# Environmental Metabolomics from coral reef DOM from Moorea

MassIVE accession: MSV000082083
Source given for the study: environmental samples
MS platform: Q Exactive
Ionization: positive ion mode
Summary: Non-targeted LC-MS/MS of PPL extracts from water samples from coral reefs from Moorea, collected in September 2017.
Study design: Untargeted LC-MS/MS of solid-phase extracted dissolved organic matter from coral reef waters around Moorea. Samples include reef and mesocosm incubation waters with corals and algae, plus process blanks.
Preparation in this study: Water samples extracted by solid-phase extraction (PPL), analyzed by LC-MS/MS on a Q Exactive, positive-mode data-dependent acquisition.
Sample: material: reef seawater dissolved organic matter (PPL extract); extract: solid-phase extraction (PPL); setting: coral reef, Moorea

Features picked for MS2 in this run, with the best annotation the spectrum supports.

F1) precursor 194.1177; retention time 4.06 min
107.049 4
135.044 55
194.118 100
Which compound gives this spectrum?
Composition C11H16NO2+; not identified further. (p = 0.99).
Fragment ions: 107.049 C7H7O+ (loss of C4H9NO); 135.044 C8H7O2+ (loss of C3H9N); 194.118 C11H16NO2+ precursor

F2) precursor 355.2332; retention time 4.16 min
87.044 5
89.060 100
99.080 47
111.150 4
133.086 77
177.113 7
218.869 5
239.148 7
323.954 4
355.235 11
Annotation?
Likely formula C16H34O8 ([M+H]+, ion C16H35O8+). Class: Organooxygen compounds. (p = 0.94).
Structure candidates for C16H34O8 [M+H]+, most likely first: CCC(CO)(COCCOCCO)COCCOCCOCCO (in silico) 0.15; none of these 0.85
Fragment ions: 87.044 C4H7O2+; 89.060 C4H9O2+; 99.080 C6H11O+; 133.086 C6H13O3+; 177.113 C8H17O4+ (loss of C8H18O4); 355.235 C16H35O8+ precursor

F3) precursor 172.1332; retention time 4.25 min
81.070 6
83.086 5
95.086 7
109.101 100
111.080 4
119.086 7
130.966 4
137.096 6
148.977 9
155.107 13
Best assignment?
Composition C9H18NO2+; not identified further. (p = 1.00).
Fragment ions: 81.070 C6H9+ (loss of C3H9NO2); 83.086 C6H11+ (loss of C3H7NO2); 95.086 C7H11+ (loss of C2H7NO2); 109.101 C8H13+ (loss of CH5NO2); 111.080 C7H11O+ (loss of C2H7NO); 119.086 C9H11+ (loss of 2 H2O + NH3); 137.096 C9H13O+ (loss of H2O + NH3); 155.107 C9H15O2+ (loss of NH3)

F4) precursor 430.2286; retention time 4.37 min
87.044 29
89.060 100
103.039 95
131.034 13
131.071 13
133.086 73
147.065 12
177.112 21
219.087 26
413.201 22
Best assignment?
Likely formula C17H32O11 ([M+NH4]+, ion C17H36NO11+). Class: Carboxylic acids and derivatives. (p = 0.98).
Fragment ions: 87.044 C4H7O2+; 89.060 C4H9O2+; 103.039 C4H7O3+; 131.034 C5H7O4+; 131.071 C6H11O3+; 133.086 C6H13O3+; 147.065 C6H11O4+; 177.112 C8H17O4+; 219.087 C9H15O6+; 413.201 C17H33O11+ (loss of NH3)

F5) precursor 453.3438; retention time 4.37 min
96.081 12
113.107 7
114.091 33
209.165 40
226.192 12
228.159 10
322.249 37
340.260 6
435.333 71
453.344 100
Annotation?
Composition C24H45N4O4+; not identified further. Class: Lactams. (p = 0.99).
Fragment ions: 96.081 C6H10N+; 113.107 C6H13N2+; 114.091 C6H12NO+; 209.165 C12H21N2O+; 226.192 C12H24N3O+; 228.159 C12H22NO3+; 322.249 C18H32N3O2+ (loss of C6H13NO2); 340.260 C18H34N3O3+ (loss of C6H11NO); 435.333 C24H43N4O3+ (loss of H2O); 453.344 C24H45N4O4+ precursor

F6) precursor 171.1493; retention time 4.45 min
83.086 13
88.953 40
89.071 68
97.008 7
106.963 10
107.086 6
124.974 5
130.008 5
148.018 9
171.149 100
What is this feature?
Likely formula C9H18N2O ([M+H]+, ion C9H19N2O+). (p = 0.95).
Fragment ions: 83.086 C6H11+ (loss of C3H8N2O); 89.071 C3H9N2O+ (loss of C6H10); 107.086 C8H11+ (loss of CH8N2O); 171.149 C9H19N2O+ precursor

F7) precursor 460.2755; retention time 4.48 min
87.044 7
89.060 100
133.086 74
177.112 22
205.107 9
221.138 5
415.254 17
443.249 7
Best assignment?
Likely formula C19H38O11 ([M+NH4]+, ion C19H42NO11+). Class: Carboxylic acids and derivatives. (p = 0.94).
Structure candidates for C19H38O11 [M+NH4]+, most likely first: O=COCCOCCOCCOCCOCCOCCOCCOCCOCCO (in silico) 0.18; O=C(O)CCOCCOCCOCCOCCOCCOCCOCCOCCO 0.12; none of these 0.70
Fragment ions: 87.044 C4H7O2+; 89.060 C4H9O2+; 133.086 C6H13O3+; 177.112 C8H17O4+; 205.107 C9H17O5+; 221.138 C10H21O5+; 415.254 C18H39O10+ (loss of CH3NO); 443.249 C19H39O11+ (loss of NH3)

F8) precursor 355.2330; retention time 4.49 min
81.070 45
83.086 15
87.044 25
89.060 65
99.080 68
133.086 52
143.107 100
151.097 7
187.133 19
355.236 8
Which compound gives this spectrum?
Likely formula C16H34O8 ([M+H]+, ion C16H35O8+). Class: Organooxygen compounds. (p = 0.98).
Structure candidates for C16H34O8 [M+H]+, most likely first: CCC(CO)(COCCOCCO)COCCOCCOCCO (in silico) 0.15; none of these 0.85
Fragment ions: 81.070 C6H9+; 83.086 C6H11+; 87.044 C4H7O2+; 89.060 C4H9O2+; 99.080 C6H11O+; 133.086 C6H13O3+; 143.107 C8H15O2+; 151.097 C6H15O4+; 187.133 C10H19O3+ (loss of C6H16O5); 355.236 C16H35O8+ precursor

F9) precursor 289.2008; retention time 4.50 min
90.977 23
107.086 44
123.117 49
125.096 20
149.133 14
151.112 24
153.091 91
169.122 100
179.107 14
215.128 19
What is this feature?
Likely formula C15H28O5 ([M+H]+, ion C15H29O5+). (p = 0.91).
Fragment ions: 107.086 C8H11+ (loss of C7H18O5); 123.117 C9H15+ (loss of C6H14O5); 125.096 C8H13O+ (loss of C7H16O4); 149.133 C11H17+ (loss of C4H12O5); 151.112 C10H15O+ (loss of C5H14O4); 153.091 C9H13O2+ (loss of C6H16O3); 169.122 C10H17O2+ (loss of C5H12O3); 215.128 C11H19O4+ (loss of C4H10O)

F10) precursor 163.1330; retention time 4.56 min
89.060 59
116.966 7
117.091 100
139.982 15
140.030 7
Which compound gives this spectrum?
Likely formula C8H18O3 ([M+H]+, ion C8H19O3+). Class: Organooxygen compounds. (p = 0.98).
Structure candidates for C8H18O3 [M+H]+, most likely first: Diethylene glycol diethyl ether, CCOCCOCCOCC 0.13; none of these 0.87
Fragment ions: 89.060 C4H9O2+ (loss of C4H10O); 117.091 C6H13O2+ (loss of C2H6O)

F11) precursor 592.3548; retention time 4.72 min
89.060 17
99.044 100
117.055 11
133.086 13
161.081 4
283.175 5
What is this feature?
Likely formula C25H50O14 ([M+NH4]+, ion C25H54NO14+). Class: Carboxylic acids and derivatives. (p = 0.98).
Structure candidates for C25H50O14 [M+NH4]+, most likely first: O=C(O)CCOCCOCCOCCOCCOCCOCCOCCOCCOCCOCCOCCO 0.09; COC(=O)COCCOCCOCCOCCOCCOCCOCCOCCOCCOCCOCCO 0.04; O=C(CCOCCOCCOCCOCCOCCOCCO)OCCOCCOCCOCCOCCO (in silico) 0.03; none of these 0.84
Fragment ions: 89.060 C4H9O2+; 99.044 C5H7O2+; 117.055 C5H9O3+; 133.086 C6H13O3+; 161.081 C7H13O4+; 283.175 C12H27O7+

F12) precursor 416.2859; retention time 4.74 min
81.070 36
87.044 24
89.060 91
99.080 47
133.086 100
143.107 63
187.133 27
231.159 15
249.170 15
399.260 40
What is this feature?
Likely formula C18H38O9 ([M+NH4]+, ion C18H42NO9+). Class: Organooxygen compounds. (p = 0.99).
Fragment ions: 81.070 C6H9+; 87.044 C4H7O2+; 89.060 C4H9O2+; 99.080 C6H11O+; 133.086 C6H13O3+; 143.107 C8H15O2+; 187.133 C10H19O3+; 399.260 C18H39O9+ (loss of NH3)

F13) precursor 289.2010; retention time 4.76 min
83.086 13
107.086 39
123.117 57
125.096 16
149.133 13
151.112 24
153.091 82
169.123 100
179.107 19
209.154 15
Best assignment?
Likely formula C15H28O5 ([M+H]+, ion C15H29O5+). (p = 0.92).
Fragment ions: 83.086 C6H11+; 107.086 C8H11+ (loss of C7H18O5); 123.117 C9H15+ (loss of C6H14O5); 125.096 C8H13O+ (loss of C7H16O4); 149.133 C11H17+ (loss of C4H12O5); 151.112 C10H15O+ (loss of C5H14O4); 153.091 C9H13O2+ (loss of C6H16O3); 169.123 C10H17O2+ (loss of C5H12O3); 209.154 C13H21O2+ (loss of C2H8O3)

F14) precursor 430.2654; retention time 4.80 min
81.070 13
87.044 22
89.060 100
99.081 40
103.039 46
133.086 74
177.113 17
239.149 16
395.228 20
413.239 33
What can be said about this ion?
Likely formula C18H36O10 ([M+NH4]+, ion C18H40NO10+). (p = 0.94).
Fragment ions: 81.070 C6H9+; 87.044 C4H7O2+; 89.060 C4H9O2+; 99.081 C6H11O+; 103.039 C4H7O3+; 133.086 C6H13O3+; 177.113 C8H17O4+; 239.149 C10H23O6+ (loss of C8H17NO4); 395.228 C18H35O9+ (loss of H2O + NH3); 413.239 C18H37O10+ (loss of NH3)

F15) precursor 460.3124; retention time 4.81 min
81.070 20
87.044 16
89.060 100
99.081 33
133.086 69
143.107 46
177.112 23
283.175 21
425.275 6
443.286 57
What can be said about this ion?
Likely formula C20H42O10 ([M+NH4]+, ion C20H46NO10+). Class: Organooxygen compounds. (p = 0.99).
Fragment ions: 81.070 C6H9+; 87.044 C4H7O2+; 89.060 C4H9O2+; 99.081 C6H11O+; 133.086 C6H13O3+; 143.107 C8H15O2+; 177.112 C8H17O4+; 283.175 C12H27O7+ (loss of C8H19NO3); 425.275 C20H41O9+ (loss of H2O + NH3); 443.286 C20H43O10+ (loss of NH3)

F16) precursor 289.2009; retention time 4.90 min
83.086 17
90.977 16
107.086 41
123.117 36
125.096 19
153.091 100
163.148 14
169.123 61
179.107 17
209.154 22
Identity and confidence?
Likely formula C15H28O5 ([M+H]+, ion C15H29O5+). (p = 0.91).
Fragment ions: 83.086 C6H11+; 107.086 C8H11+ (loss of C7H18O5); 123.117 C9H15+ (loss of C6H14O5); 125.096 C8H13O+ (loss of C7H16O4); 153.091 C9H13O2+ (loss of C6H16O3); 163.148 C12H19+ (loss of C3H10O5); 169.123 C10H17O2+ (loss of C5H12O3); 209.154 C13H21O2+ (loss of C2H8O3)

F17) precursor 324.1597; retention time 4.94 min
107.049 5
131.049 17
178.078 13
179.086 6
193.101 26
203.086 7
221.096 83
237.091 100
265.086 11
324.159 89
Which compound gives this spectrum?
Composition C20H22NO3+; not identified further. (p = 1.00).
Fragment ions: 107.049 C7H7O+; 131.049 C9H7O+ (loss of C11H15NO2); 178.078 C14H10+•; 179.086 C14H11+ (loss of C6H11NO3); 193.101 C15H13+ (loss of C5H9NO3); 203.086 C16H11+ (loss of C4H11NO3); 221.096 C16H13O+ (loss of C4H9NO2); 237.091 C16H13O2+ (loss of C4H9NO); 265.086 C17H13O3+ (loss of C3H9N); 324.159 C20H22NO3+ precursor

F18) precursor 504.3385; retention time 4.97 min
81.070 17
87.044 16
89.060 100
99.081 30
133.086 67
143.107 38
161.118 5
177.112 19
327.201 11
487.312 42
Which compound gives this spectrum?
Likely formula C22H46O11 ([M+NH4]+, ion C22H50NO11+). Class: Organooxygen compounds. (p = 0.99).
Fragment ions: 81.070 C6H9+; 87.044 C4H7O2+; 89.060 C4H9O2+; 99.081 C6H11O+; 133.086 C6H13O3+; 143.107 C8H15O2+; 177.112 C8H17O4+; 327.201 C14H31O8+ (loss of C8H19NO3); 487.312 C22H47O11+ (loss of NH3)

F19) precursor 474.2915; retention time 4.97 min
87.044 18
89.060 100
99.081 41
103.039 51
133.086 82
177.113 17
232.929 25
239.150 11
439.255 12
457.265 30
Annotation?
Likely formula C20H40O11 ([M+NH4]+, ion C20H44NO11+). (p = 0.97).
Fragment ions: 87.044 C4H7O2+; 89.060 C4H9O2+; 99.081 C6H11O+; 103.039 C4H7O3+; 133.086 C6H13O3+; 177.113 C8H17O4+; 239.150 C10H23O6+; 439.255 C20H39O10+ (loss of H2O + NH3); 457.265 C20H41O11+ (loss of NH3)

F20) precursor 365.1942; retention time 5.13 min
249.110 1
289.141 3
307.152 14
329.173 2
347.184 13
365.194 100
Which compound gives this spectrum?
Likely formula C18H30O6 ([M+Na]+, ion C18H30NaO6+). (p = 0.98).
Structure candidates for C18H30O6 [M+Na]+, most likely first: 2,3-Dinor-TXB2 (LMFA03030003), CCCCCC(O)C=CC1OC(O)CC(O)C1CC=CCC(=O)O 0.06; 2,3-Dinor-6-keto-prostaglandin F1 a, CCCCCC(O)C=CC1C(O)CC(O)C1CC(=O)CCC(=O)O 0.05; none of these 0.89
Fragment ions: 249.110 C12H18NaO4+ (loss of C6H12O2); 289.141 C15H22NaO4+ (loss of C3H8O2); 307.152 C15H24NaO5+ (loss of C3H6O); 347.184 C18H28NaO5+ (loss of H2O); 365.194 C18H30NaO6+ precursor

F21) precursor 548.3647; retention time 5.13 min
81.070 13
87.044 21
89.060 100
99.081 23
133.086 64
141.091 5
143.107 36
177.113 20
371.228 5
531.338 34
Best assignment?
Likely formula C24H50O12 ([M+NH4]+, ion C24H54NO12+). Class: Organooxygen compounds. (p = 0.99).
Fragment ions: 81.070 C6H9+; 87.044 C4H7O2+; 89.060 C4H9O2+; 99.081 C6H11O+; 133.086 C6H13O3+; 141.091 C8H13O2+; 143.107 C8H15O2+; 177.113 C8H17O4+; 371.228 C16H35O9+ (loss of C8H19NO3); 531.338 C24H51O12+ (loss of NH3)

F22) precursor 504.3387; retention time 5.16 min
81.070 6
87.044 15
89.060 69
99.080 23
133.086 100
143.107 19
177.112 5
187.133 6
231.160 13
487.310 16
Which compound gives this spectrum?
Likely formula C22H46O11 ([M+NH4]+, ion C22H50NO11+). Class: Organooxygen compounds. (p = 0.98).
Fragment ions: 81.070 C6H9+; 87.044 C4H7O2+; 89.060 C4H9O2+; 99.080 C6H11O+; 133.086 C6H13O3+; 143.107 C8H15O2+; 177.112 C8H17O4+; 187.133 C10H19O3+; 231.160 C12H23O4+; 487.310 C22H47O11+ (loss of NH3)

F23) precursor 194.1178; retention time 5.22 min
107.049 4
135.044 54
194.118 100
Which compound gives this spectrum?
Composition C11H16NO2+; not identified further. (p = 0.99).
Fragment ions: 107.049 C7H7O+ (loss of C4H9NO); 135.044 C8H7O2+ (loss of C3H9N); 194.118 C11H16NO2+ precursor

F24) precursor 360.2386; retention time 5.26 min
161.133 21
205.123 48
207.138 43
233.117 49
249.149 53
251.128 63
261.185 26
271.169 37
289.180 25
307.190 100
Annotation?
Likely formula C18H30O6 ([M+NH4]+, ion C18H34NO6+). (p = 0.91).
Fragment ions: 161.133 C12H17+ (loss of C6H17NO6); 249.149 C15H21O3+ (loss of C3H13NO3); 261.185 C17H25O2+ (loss of CH9NO4); 271.169 C18H23O2+ (loss of H11NO4); 289.180 C18H25O3+ (loss of H9NO3); 307.190 C18H27O4+ (loss of 2 H2O + NH3)

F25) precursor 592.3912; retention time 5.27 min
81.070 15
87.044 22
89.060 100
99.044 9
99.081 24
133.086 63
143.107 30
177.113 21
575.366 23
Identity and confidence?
Likely formula C26H54O13 ([M+NH4]+, ion C26H58NO13+). Class: Organooxygen compounds. (p = 0.98).
Fragment ions: 81.070 C6H9+; 87.044 C4H7O2+; 89.060 C4H9O2+; 99.044 C5H7O2+; 99.081 C6H11O+; 133.086 C6H13O3+; 143.107 C8H15O2+; 177.113 C8H17O4+; 575.366 C26H55O13+ (loss of NH3)

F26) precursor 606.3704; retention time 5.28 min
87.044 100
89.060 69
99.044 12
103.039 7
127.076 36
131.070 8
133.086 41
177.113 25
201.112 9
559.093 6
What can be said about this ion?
Likely formula C26H52O14 ([M+NH4]+, ion C26H56NO14+). Class: Carboxylic acids and derivatives. (p = 0.95).
Structure candidates for C26H52O14 [M+NH4]+, most likely first: CC(=O)OCCOCCOCCOCCOCCOCCOCCOCCOCCOCCOCCOCCO (in silico) 0.23; none of these 0.77
Fragment ions: 87.044 C4H7O2+; 89.060 C4H9O2+; 99.044 C5H7O2+; 103.039 C4H7O3+; 127.076 C7H11O2+; 131.070 C6H11O3+; 133.086 C6H13O3+; 177.113 C8H17O4+; 201.112 C10H17O4+

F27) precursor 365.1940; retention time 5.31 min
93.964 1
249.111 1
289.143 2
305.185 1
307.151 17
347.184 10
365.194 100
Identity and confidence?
Likely formula C18H30O6 ([M+Na]+, ion C18H30NaO6+). (p = 0.98).
Structure candidates for C18H30O6 [M+Na]+, most likely first: 2,3-Dinor-TXB2 (LMFA03030003), CCCCCC(O)C=CC1OC(O)CC(O)C1CC=CCC(=O)O 0.06; 2,3-Dinor-6-keto-prostaglandin F1 a, CCCCCC(O)C=CC1C(O)CC(O)C1CC(=O)CCC(=O)O 0.05; none of these 0.89
Fragment ions: 249.111 C12H18NaO4+ (loss of C6H12O2); 307.151 C15H24NaO5+ (loss of C3H6O); 347.184 C18H28NaO5+ (loss of H2O); 365.194 C18H30NaO6+ precursor

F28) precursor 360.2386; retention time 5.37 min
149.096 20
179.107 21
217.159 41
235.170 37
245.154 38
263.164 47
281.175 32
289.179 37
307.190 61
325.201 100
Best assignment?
Composition C18H34NO6+; not identified further. (p = 1.00).
Fragment ions: 149.096 C10H13O+; 179.107 C11H15O2+ (loss of C7H19NO4); 217.159 C15H21O+ (loss of C3H13NO5); 235.170 C15H23O2+ (loss of C3H11NO4); 245.154 C16H21O2+ (loss of C2H13NO4); 263.164 C16H23O3+ (loss of C2H11NO3); 281.175 C16H25O4+ (loss of C2H9NO2); 289.179 C18H25O3+ (loss of H9NO3); 307.190 C18H27O4+ (loss of 2 H2O + NH3); 325.201 C18H29O5+ (loss of H2O + NH3)

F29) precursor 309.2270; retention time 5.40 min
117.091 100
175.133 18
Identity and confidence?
Likely formula C15H32O6 ([M+H]+, ion C15H33O6+). Class: Organooxygen compounds. (p = 0.98).
Structure candidates for C15H32O6 [M+H]+, most likely first: PPG (5), CC(O)COC(C)COC(C)COC(C)COC(C)CO 0.20; OCCCOCCCOCCCOCCCOCCCO 0.10; CC(O)COCC(C)OC(C)COCC(C)OC(C)CO 0.08; CC(O)COC(C)COCC(C)OCC(C)OCC(C)O 0.05; CC(O)COCC(C)OCC(C)OCC(C)OCC(C)O (in silico) 0.03; none of these 0.54
Fragment ions: 117.091 C6H13O2+ (loss of C9H20O4); 175.133 C9H19O3+ (loss of C6H14O3)

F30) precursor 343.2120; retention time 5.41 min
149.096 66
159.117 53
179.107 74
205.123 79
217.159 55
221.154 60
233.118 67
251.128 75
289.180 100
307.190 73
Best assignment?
Likely formula C18H30O6 ([M+H]+, ion C18H31O6+). (p = 0.91).
Fragment ions: 149.096 C10H13O+ (loss of C8H18O5); 159.117 C12H15+ (loss of C6H16O6); 179.107 C11H15O2+ (loss of C7H16O4); 217.159 C15H21O+ (loss of C3H10O5); 221.154 C14H21O2+ (loss of C4H10O4); 289.180 C18H25O3+ (loss of 3 H2O); 307.190 C18H27O4+ (loss of 2 H2O)

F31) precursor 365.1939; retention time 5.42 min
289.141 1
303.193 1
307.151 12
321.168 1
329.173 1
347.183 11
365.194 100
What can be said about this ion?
Likely formula C18H30O6 ([M+Na]+, ion C18H30NaO6+). (p = 0.98).
Structure candidates for C18H30O6 [M+Na]+, most likely first: 2,3-Dinor-TXB2 (LMFA03030003), CCCCCC(O)C=CC1OC(O)CC(O)C1CC=CCC(=O)O 0.06; 2,3-Dinor-6-keto-prostaglandin F1 a, CCCCCC(O)C=CC1C(O)CC(O)C1CC(=O)CCC(=O)O 0.05; none of these 0.89
Fragment ions: 289.141 C15H22NaO4+ (loss of C3H8O2); 303.193 C17H28NaO3+ (loss of CH2O3); 307.151 C15H24NaO5+ (loss of C3H6O); 321.168 C16H26NaO5+ (loss of C2H4O); 347.183 C18H28NaO5+ (loss of H2O); 365.194 C18H30NaO6+ precursor

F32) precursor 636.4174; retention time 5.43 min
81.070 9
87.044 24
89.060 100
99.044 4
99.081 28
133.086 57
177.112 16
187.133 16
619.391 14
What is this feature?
Likely formula C28H58O14 ([M+NH4]+, ion C28H62NO14+). (p = 0.98).
Fragment ions: 81.070 C6H9+; 87.044 C4H7O2+; 89.060 C4H9O2+; 99.044 C5H7O2+; 99.081 C6H11O+; 133.086 C6H13O3+; 177.112 C8H17O4+; 187.133 C10H19O3+; 619.391 C28H59O14+ (loss of NH3)

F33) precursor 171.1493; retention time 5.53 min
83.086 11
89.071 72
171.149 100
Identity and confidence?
Likely formula C9H18N2O ([M+H]+, ion C9H19N2O+). (p = 0.93).
Structure candidates for C9H18N2O [M+H]+, most likely first: 2-amino-N-cyclohexylpropanamide, CC(N)C(=O)NC1CCCCC1 0.08; 2-(methylamino)-N-(1-methylcyclopentyl)acetamide, CNCC(=O)NC1(C)CCCC1 0.04; 1-Cyclohexyl-3-ethylurea, CCNC(=O)NC1CCCCC1 0.04; none of these 0.84
Fragment ions: 83.086 C6H11+ (loss of C3H8N2O); 89.071 C3H9N2O+ (loss of C6H10); 171.149 C9H19N2O+ precursor

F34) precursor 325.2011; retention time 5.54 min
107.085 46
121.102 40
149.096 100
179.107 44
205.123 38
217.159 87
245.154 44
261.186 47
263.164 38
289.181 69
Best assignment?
Composition C18H29O5+; not identified further. (p = 1.00).
Fragment ions: 107.085 C8H11+; 121.102 C9H13+; 149.096 C10H13O+ (loss of C8H16O4); 179.107 C11H15O2+ (loss of C7H14O3); 205.123 C13H17O2+ (loss of C5H12O3); 217.159 C15H21O+ (loss of C3H8O4); 245.154 C16H21O2+ (loss of C2H8O3); 261.186 C17H25O2+ (loss of CH2O2 + H2O); 263.164 C16H23O3+ (loss of C2H6O2); 289.181 C18H25O3+ (loss of 2 H2O)

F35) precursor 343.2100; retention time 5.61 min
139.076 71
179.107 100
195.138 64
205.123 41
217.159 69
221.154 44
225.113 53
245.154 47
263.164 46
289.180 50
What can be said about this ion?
Likely formula C18H30O6 ([M+H]+, ion C18H31O6+). (p = 0.91).
Fragment ions: 139.076 C8H11O2+; 179.107 C11H15O2+ (loss of C7H16O4); 195.138 C12H19O2+ (loss of C6H12O4); 217.159 C15H21O+ (loss of C3H10O5); 221.154 C14H21O2+ (loss of C4H10O4); 225.113 C12H17O4+ (loss of C6H14O2); 245.154 C16H21O2+ (loss of C2H10O4); 263.164 C16H23O3+ (loss of C2H8O3); 289.180 C18H25O3+ (loss of 3 H2O)

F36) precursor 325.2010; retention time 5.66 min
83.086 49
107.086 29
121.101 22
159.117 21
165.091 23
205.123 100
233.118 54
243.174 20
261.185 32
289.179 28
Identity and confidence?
Composition C18H29O5+; not identified further. (p = 1.00).
Fragment ions: 83.086 C6H11+; 107.086 C8H11+; 121.101 C9H13+; 159.117 C12H15+ (loss of C6H14O5); 165.091 C10H13O2+ (loss of C8H16O3); 205.123 C13H17O2+ (loss of C5H12O3); 243.174 C17H23O+ (loss of CH6O4); 261.185 C17H25O2+ (loss of CH2O2 + H2O); 289.179 C18H25O3+ (loss of 2 H2O)

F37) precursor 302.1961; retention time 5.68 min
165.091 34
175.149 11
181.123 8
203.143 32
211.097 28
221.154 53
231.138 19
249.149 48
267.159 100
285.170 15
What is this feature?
Composition C15H28NO5+; not identified further. (p = 1.00).
Fragment ions: 165.091 C10H13O2+ (loss of C5H15NO3); 175.149 C13H19+ (loss of C2H9NO5); 181.123 C11H17O2+ (loss of C4H11NO3); 203.143 C14H19O+ (loss of CH9NO4); 221.154 C14H21O2+ (loss of CH7NO3); 231.138 C15H19O2+ (loss of H9NO3); 249.149 C15H21O3+ (loss of 2 H2O + NH3); 267.159 C15H23O4+ (loss of H2O + NH3); 285.170 C15H25O5+ (loss of NH3)

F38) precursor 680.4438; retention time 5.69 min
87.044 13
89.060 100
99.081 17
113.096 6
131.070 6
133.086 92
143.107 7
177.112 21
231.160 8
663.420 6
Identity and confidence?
Likely formula C30H62O15 ([M+NH4]+, ion C30H66NO15+). Class: Organooxygen compounds. (p = 0.98).
Structure candidates for C30H62O15 [M+NH4]+, most likely first: CCC(COCCOCCOCCOCCO)(COCCOCCOCCOCCO)COCCOCCOCCOCCO (in silico) 0.10; OCCOCCOCCOCCOCCOCCOCCCCOCCOCCOCCOCCOCCOCCOCCO 0.04; none of these 0.86
Fragment ions: 87.044 C4H7O2+; 89.060 C4H9O2+; 99.081 C6H11O+; 113.096 C7H13O+; 131.070 C6H11O3+; 133.086 C6H13O3+; 143.107 C8H15O2+; 177.112 C8H17O4+; 231.160 C12H23O4+
